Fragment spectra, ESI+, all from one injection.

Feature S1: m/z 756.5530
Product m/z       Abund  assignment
    96.9197           6
   119.0904           7
   150.1887           6
   180.0758           6
   181.1925           6
   184.0745         100 C12H10NO+
   185.0742          12
   186.0789           8
   195.1793           8
   199.0698           9
   204.0906           7
   219.7461           7
   229.1564           6
   232.1210           7
   259.1308           7 C9H24O6P+
   265.2269           7
   295.0948           6
   321.2433           6 C20H33O3+
   336.1737           7
   339.2935           8
   347.2597          10
   365.2261           9   C28H29+
   370.3229           7
   400.2603          10 C21H39NO4P+
   421.2303          14
   443.1980           6
   655.4744           7
   756.5544          11 C42H79NO8P+ precursor
ID: phosphatidylcholine; PC 34:3; C42H78NO8P; [M+H]+. Observed at 430 s.

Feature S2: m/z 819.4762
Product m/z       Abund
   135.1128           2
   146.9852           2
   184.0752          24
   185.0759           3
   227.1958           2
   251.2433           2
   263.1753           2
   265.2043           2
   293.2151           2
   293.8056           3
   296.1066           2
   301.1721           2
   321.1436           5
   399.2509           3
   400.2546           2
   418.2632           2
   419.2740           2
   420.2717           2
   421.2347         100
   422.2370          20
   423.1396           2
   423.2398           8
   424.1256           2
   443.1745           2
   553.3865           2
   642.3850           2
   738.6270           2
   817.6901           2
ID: The ion is C36H78NaO14P2+. Likely class: Organic phosphoric acids and derivatives. Observed at 431 s.

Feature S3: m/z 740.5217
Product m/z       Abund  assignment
   119.0839          12
   142.9493          21
   155.0684          14
   203.1788          12   C15H23+
   269.0901          13
   269.2271          20   C20H29+
   282.2834          23
   313.2747          30 C19H37O3+
   314.2777          13
   321.2406          20 C20H33O3+
   322.2443          11
   335.2545          16
   350.2662          19
   351.2680          16  C25H35O+
   359.2109          11
   367.2762          14
   405.3069          21
   413.2696          19 C22H40NO4P+•
   415.2156          11
   415.2799          15 C19H44O7P+
   421.2308          13
   429.2582          11 C19H42O8P+
   485.1946          11
   495.4415          12 C31H59O4+
   599.5060         100 C39H67O4+
   600.5082          55 C35H71NO4P+
   601.5151          17 C39H69O4+
   740.5261          11 C41H75NO8P+ precursor
ID: Level 3: PE 36:4 | C41H74NO8P | [M+H]+. Observed at 473 s.

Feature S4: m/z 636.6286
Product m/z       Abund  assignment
   120.0619          14
   123.1174          12    C9H15+
   130.0976          15
   137.1352          12
   177.1320          15
   195.1373          12 C12H19O2+
   219.2039          12
   225.1177          13
   249.1895          13
   250.2550          36
   252.2679          23  C17H34N+
   264.2702         100
   265.2709          38
   268.2685          12
   268.2946          15
   282.2763          13
   286.0205          13
   369.2787          17
   389.2487          13
   489.4547          17
   571.5873          15
   573.4518          13
   589.4515          12
   592.4520          16
   593.4446          15
   618.6136          14 C41H80NO2+ loss of H2O
   619.6173          18
   633.8022          12
ID: Lipid: Cer 41:1;O2 (C41H81NO3, [M+H]+). Only the total of carbons and double bonds is known. Observed at 677 s.

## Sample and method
MS platform: maXis
Run type: blank
Data set: WinCF pH Experiments
Repository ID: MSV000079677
